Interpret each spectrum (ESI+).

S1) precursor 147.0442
> 30 %	91.054 [C7H7+],119.049 [C8H7O+]
5–30 %	44.048,55.018 [C3H3O+],58.066,72.080,77.037 [C6H5+],103.054 [C8H7+],104.055,116.071
Call: The ion is C9H7O2+. tR 24.6 min.

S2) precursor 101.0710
> 30 %	56.050 [C3H6N+]
5–30 %	41.039 [C3H5+],84.044 [C4H6NO+]
≤ 5 %	57.056,68.943
Call: The ion is C4H9N2O+. tR 33.5 min.

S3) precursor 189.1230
> 30 %	72.080 [C4H10N+]
5–30 %	44.050 [C2H6N+],57.056,171.066
Call: Ion C8H17N2O3+, likely [M+H]+ of C8H16N2O3; structure open. Likely class: Carboxylic acids and derivatives. tR 26.7 min.
Structure candidates for C8H16N2O3 [M+H]+, most likely first: Ala-Val, CC(N)C(=O)NC(C(=O)O)C(C)C: 28% | Val-L-Ala, CC(NC(=O)C(N)C(C)C)C(=O)O: 11% | not listed: 61%

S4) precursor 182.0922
> 30 %	95.060 [C5H7N2+],109.076 [C6H9N2+]
5–30 %	42.033 [C2H4N+],44.049 [C2H6N+],74.024 [C2H4NO2+],136.085,182.091 [C8H12N3O2+ (precursor)]
≤ 5 %	82.064,111.091,119.057,121.073,147.057,165.066 [C8H9N2O2+]
Call: Ion C8H12N3O2+, likely [M+H]+ of C8H11N3O2; structure open. Likely class: Carboxylic acids and derivatives. tR 33.7 min.
Structure candidates for C8H11N3O2 [M+H]+, most likely first: CC1NC(C(=O)O)Cc2[nH]cnc21: 36% | CC1(C(=O)O)Cc2nc[nH]c2CN1: 10% | CC1(C(=O)O)NCCc2[nH]cnc21: 4% | Cn1cnc2c1CC(C(=O)O)NC2: 3% | not listed: 47%

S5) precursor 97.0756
> 30 %	42.033 [C2H4N+],43.018,55.054 [C4H7+],68.049 [C4H6N+],97.076 [C5H9N2+ (precursor)]
5–30 %	41.040,55.040,56.050 [C3H6N+],68.035,70.039,70.064,82.052
≤ 5 %	55.087
Call: The ion is C5H9N2+. tR 25.5 min.

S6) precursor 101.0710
> 30 %	56.050 [C3H6N+],84.044 [C4H6NO+]
5–30 %	41.038 [C3H5+]
≤ 5 %	56.078,57.046,58.066
Call: The ion is C4H9N2O+. tR 32.9 min.

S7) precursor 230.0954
> 30 %	60.081 [C3H10N+],127.032 [C5H7N2S+]
5–30 %	42.035,44.050,70.066,82.066,86.005 [C3H4NS+],124.087,148.088,149.084,186.106 [C8H16N3S+],189.115,212.128
≤ 5 %	41.039
Call: Tentative: Ergothioneine (C9H16N3O2S, [M]+), C[N+](C)(C)C(Cc1c[nH]c(=S)[nH]1)C(=O)O, or a close isomer. Class: Carboxylic acids and derivatives. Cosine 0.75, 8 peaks. tR 26.0 min.

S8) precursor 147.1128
> 30 %	56.049 [C3H6N+],72.081 [C4H10N+]
5–30 %	46.066
≤ 5 %	102.059
Call: The ion is C6H15N2O2+. Likely class: Carboxylic acids and derivatives. tR 30.4 min.

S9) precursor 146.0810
> 30 %	82.065 [C5H8N+],100.075 [C5H10NO+]
5–30 %	58.027,58.066,67.041,70.064,72.080,91.054,117.055 [C5H9O3+]
≤ 5 %	45.034,118.064,129.070,146.081 [C6H12NO3+ (precursor)]
Call: Ion C6H12NO3+, likely [M+H]+ of C6H11NO3; structure open. Likely class: Carboxylic acids and derivatives. tR 21.1 min.

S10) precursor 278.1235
> 30 %	128.070 [C6H10NO2+],242.100,260.113 [C11H18NO6+]
5–30 %	70.065 [C4H8N+],84.081 [C5H10N+],86.992,110.096 [C7H12N+],116.071 [C5H10NO2+],156.066 [C7H10NO3+],160.109,182.077,214.105,232.117 [C10H18NO5+],262.084
Call: Ion C11H20NO7+, likely [M+H]+ of C11H19NO7; structure open. Likely class: Carboxylic acids and derivatives. tR 30.2 min.
Structure candidates for C11H19NO7 [M+H]+, most likely first: N-(1-Deoxy-1-fructosyl)proline, O=C(O)C1CCCN1CC1(O)OC(CO)C(O)C1O: 26% | O=C(O)C1CCCN1CC1(O)OCC(O)C(O)C1O: 16% | O=C(OCC1OC(O)C(O)C(O)C1O)C1CCCN1: 4% | O=CC(O)C(O)C(O)C(O)CN1CCCC1C(=O)O (in silico): 4% | not listed: 50%

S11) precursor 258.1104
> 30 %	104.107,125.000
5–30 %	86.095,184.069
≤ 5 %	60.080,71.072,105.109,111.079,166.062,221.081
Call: Unassigned. tR 34.1 min.

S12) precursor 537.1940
> 30 %	280.092 [C8H20NNaO6P+]
5–30 %	104.107 [C5H14NO+],221.018,537.195 [C16H40N2NaO12P2+ (precursor)]
≤ 5 %	86.097,281.095
Call: The ion is C16H40N2NaO12P2+. Likely class: Glycerophospholipids. tR 34.5 min.

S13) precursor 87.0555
> 30 %	44.050 [C2H6N+]
5–30 %	43.018 [C2H3O+],44.013 [CH2NO+],58.025
Call: Ion C3H7N2O+, likely [M+H]+ of C3H6N2O; structure open. tR 28.5 min.
Structure candidates for C3H6N2O [M+H]+, most likely first: 1-methyl-1,3-diazetidin-2-one, CN1CNC1=O: 18% | 2-Imidazolidinone, O=C1NCCN1: 11% | not listed: 71%

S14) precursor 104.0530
> 30 %	61.010 [C2H5S+]
5–30 %	45.033,45.987,56.049 [C3H6N+],77.037
≤ 5 %	63.022
Call: Ion C4H10NS+, likely [M+H]+ of C4H9NS; structure open. tR 22.3 min.
Structure candidates for C4H9NS [M+H]+, most likely first: 1-(methylsulfanylmethyl)aziridine, CSCN1CC1: 9% | CSCCC=N (in silico): 5% | 2-(aziridin-1-yl)ethanethiol, SCCN1CC1: 5% | N-(methylsulfanylmethyl)ethenamine, C=CNCSC: 3% | not listed: 78%

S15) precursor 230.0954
> 30 %	60.081 [C3H10N+],127.033 [C5H7N2S+]
5–30 %	42.034,66.034,68.048,107.059,124.086,126.091,149.131,186.105
≤ 5 %	43.054,55.018,56.049,197.062
Call: Level 3: C9H16N3O2S | [M]+ | Ergothioneine or isomer | C[N+](C)(C)C(Cc1c[nH]c(=S)[nH]1)C(=O)O. Compound class: Organic acids and derivatives > Carboxylic acids and derivatives. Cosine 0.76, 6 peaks. tR 26.6 min.

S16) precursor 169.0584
> 30 %	71.050 [C4H7O+],77.037,81.068
5–30 %	81.096,138.096
≤ 5 %	81.112
Call: The ion is C5H10N2NaO3+. Another ion of the same compound would help confirm this. tR 33.4 min.

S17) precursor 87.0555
> 30 %	43.018 [C2H3O+],43.043,44.014 [CH2NO+],44.049 [C2H6N+],45.052,58.029 [C2H4NO+],69.054
5–30 %	42.035,68.050
Call: Ion C3H7N2O+, likely [M+H]+ of C3H6N2O; structure open. tR 27.8 min.
Structure candidates for C3H6N2O [M+H]+, most likely first: 1-methyl-1,3-diazetidin-2-one, CN1CNC1=O: 17% | 2-Imidazolidinone, O=C1NCCN1: 11% | not listed: 72%

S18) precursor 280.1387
> 30 %	72.081 [C4H10N+],84.081 [C5H10N+],198.113,216.123 [C10H18NO4+],244.117 [C11H18NO5+],262.130
5–30 %	55.017 [C3H3O+],69.034 [C4H5O+],99.044 [C5H7O2+],102.091 [C5H12NO+],118.088,135.079,234.135,263.087
Call: The ion is C11H22NO7+. Another ion of the same compound would help confirm this. tR 27.7 min.

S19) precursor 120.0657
> 30 %	56.050 [C3H6N+],74.060 [C3H8NO+],94.040
5–30 %	47.070,52.018 [C3H2N+],57.033 [C3H5O+],57.055,58.064 [C3H8N+],59.072,68.050,77.997,84.042,93.068,102.055 [C4H8NO2+]
Call: Ion C4H10NO3+, likely [M+H]+ of C4H9NO3; structure open. Likely class: Carboxylic acids and derivatives. tR 29.6 min.
Structure candidates for C4H9NO3 [M+H]+, most likely first: threonine, CC(O)C(N)C(=O)O: 15% | not listed: 85%

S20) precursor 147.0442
> 30 %	91.054 [C7H7+],119.049 [C8H7O+]
5–30 %	65.037,72.081,129.102
≤ 5 %	116.072
Call: The ion is C9H7O2+. tR 25.2 min.

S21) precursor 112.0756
> 30 %	56.050 [C3H6N+],70.065 [C4H8N+]
5–30 %	55.053 [C4H7+],67.054 [C5H7+],69.045,83.054,84.082 [C5H10N+]
≤ 5 %	56.077
Call: The ion is C6H10NO+. tR 30.8 min.

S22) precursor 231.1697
> 30 %	58.065 [C3H8N+],70.065 [C4H8N+],116.070 [C5H10NO2+]
5–30 %	42.034 [C2H4N+],43.018 [C2H3O+],148.084,156.100,173.087,173.127,185.129 [C9H17N2O2+],231.168 [C11H23N2O3+ (precursor)]
≤ 5 %	68.046,108.065 [C3H10NO3+],155.111
Call: The ion is C11H23N2O3+. tR 33.5 min.

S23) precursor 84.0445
> 30 %	56.050 [C3H6N+]
5–30 %	41.039 [C3H5+],84.044 [C4H6NO+ (precursor)]
≤ 5 %	55.018,66.034
Call: The ion is C4H6NO+. tR 33.0 min.

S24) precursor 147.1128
> 30 %	56.050 [C3H6N+],72.081 [C4H10N+]
5–30 %	42.033 [C2H4N+],44.050 [C2H6N+],70.063
≤ 5 %	84.042,84.078,119.060
Call: The ion is C6H15N2O2+. Likely class: Carboxylic acids and derivatives. tR 29.7 min.

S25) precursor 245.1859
> 30 %	84.081 [C5H10N+],130.087,142.123 [C8H16NO+],187.144 [C9H19N2O2+]
5–30 %	82.074,85.064 [C5H9O+],85.082,97.028 [C5H5O2+],106.086 [C4H12NO2+],112.077,141.139 [C8H17N2+],147.110,227.177
≤ 5 %	72.081 [C4H10N+]
Call: Ion C12H25N2O3+, likely [M+H]+ of C12H24N2O3; structure open. Likely class: Carboxylic acids and derivatives. tR 34.9 min.
Structure candidates for C12H24N2O3 [M+H]+, most likely first: CC(=O)CC(C)(C)NCCCCC(N)C(=O)O (in silico): 13% | not listed: 87%

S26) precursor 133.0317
> 30 %	44.980 [CHS+],45.034 [C2H5O+],58.994 [C2H3S+],61.010 [C2H5S+],87.026 [C4H7S+]
5–30 %	57.033 [C3H5O+],72.003,77.005 [C2H5OS+],91.021 [C3H7OS+],106.063
≤ 5 %	45.988,53.038
Call: Ion C5H9O2S+, likely [M+H]+ of C5H8O2S; structure open. tR 21.3 min.
Structure candidates for C5H8O2S [M+H]+, most likely first: 3-methylsulfanyloxolan-2-one, CSC1CCOC1=O: 23% | not listed: 77%

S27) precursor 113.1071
> 30 %	42.034 [C2H4N+],70.065 [C4H8N+]
5–30 %	43.017,44.049 [C2H6N+],98.084
≤ 5 %	41.038 [C3H5+],56.036,59.059
Call: The ion is C6H13N2+. tR 24.1 min.

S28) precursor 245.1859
> 30 %	43.018 [C2H3O+],84.081 [C5H10N+],187.144 [C9H19N2O2+]
5–30 %	58.064,86.096 [C5H12N+],88.075,130.087 [C6H12NO2+],142.122 [C8H16NO+],170.117 [C9H16NO2+]
≤ 5 %	81.071,112.074,147.111,182.153,227.171
Call: Ion C12H25N2O3+, likely [M+H]+ of C12H24N2O3; structure open. Likely class: Carboxylic acids and derivatives. tR 34.4 min.
Structure candidates for C12H24N2O3 [M+H]+, most likely first: CC(=O)CC(C)(C)NCCCCC(N)C(=O)O (in silico): 13% | not listed: 87%

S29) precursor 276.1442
> 30 %	85.029 [C4H5O2+],86.097 [C5H12N+],87.030,97.029 [C5H5O2+],115.038 [C5H7O3+],132.101 [C6H14NO2+],212.126,230.138 [C11H20NO4+]
5–30 %	57.069 [C4H9+],69.032,143.056,144.100,242.106,276.147 [C12H22NO6+ (precursor)]
Call: The ion is C12H22NO6+. tR 26.6 min.

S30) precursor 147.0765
> 30 %	84.044 [C4H6NO+]
5–30 %	41.039 [C3H5+],56.050 [C3H6N+],130.050 [C5H8NO3+]
Call: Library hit: Glutamine; C5H10N2O3; [M+H]+; N=C(O)CCC(N)C(=O)O. Stereochemistry is not determined. Compound class: Organic acids and derivatives > Carboxylic acids and derivatives. tR 33.3 min.

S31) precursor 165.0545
> 30 %	95.049 [C6H7O+],119.049 [C8H7O+],123.044 [C7H7O2+]
5–30 %	77.038 [C6H5+],91.054 [C7H7+],103.055 [C8H7+],109.064 [C7H9O+]
≤ 5 %	43.018,67.055,69.045,120.057
Call: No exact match. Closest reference: Tropic acid, O=C(O)C(CO)c1ccccc1 ([M+H-H2O]+ 149.0597), shifted by +15.9949 (+O). That gives C9H9O3+. Reads as an extra oxygen (hydroxylated or oxidized form). The formula is firmer than the structure. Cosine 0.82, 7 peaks. tR 24.9 min.

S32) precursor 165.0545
> 30 %	77.039 [C6H5+],95.049 [C6H7O+],119.049 [C8H7O+],123.044 [C7H7O2+]
5–30 %	83.060,91.054 [C7H7+],123.089
≤ 5 %	55.019,65.037,67.054,105.068,107.058,109.064 [C7H9O+],130.073
Call: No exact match. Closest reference: Tropic acid, O=C(O)C(CO)c1ccccc1 ([M+H-H2O]+ 149.0597), shifted by +15.9949 (+O). That gives C9H9O3+. Reads as an extra oxygen (hydroxylated or oxidized form). The formula is firmer than the structure. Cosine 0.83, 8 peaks. tR 24.3 min.

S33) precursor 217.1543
> 30 %	84.081 [C5H10N+],217.157 [C10H21N2O3+ (precursor)]
5–30 %	46.065 [C2H8N+],85.085,86.095,113.070 [C5H9N2O+],114.129 [C7H16N+],128.106 [C7H14NO+],130.083,159.090,175.078,175.144 [C8H19N2O2+]
≤ 5 %	139.126
Call: Ion C10H21N2O3+, likely [M+H]+ of C10H20N2O3; structure open. Likely class: Carboxylic acids and derivatives. tR 27.9 min.
Structure candidates for C10H20N2O3 [M+H]+, most likely first: Lys-C4:0, CCCC(=O)NC(CCCCN)C(=O)O: 36% | not listed: 64%

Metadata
Sample origin: Homo sapiens
Acquired on: 6545 Q-TOF LC/MS
Study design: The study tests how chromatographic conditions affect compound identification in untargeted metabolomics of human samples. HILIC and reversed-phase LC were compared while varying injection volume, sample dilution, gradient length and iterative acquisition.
This injection: dose: 10 uL injection
Title: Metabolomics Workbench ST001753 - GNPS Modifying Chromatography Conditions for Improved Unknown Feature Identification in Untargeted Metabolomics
Tags: GNPS
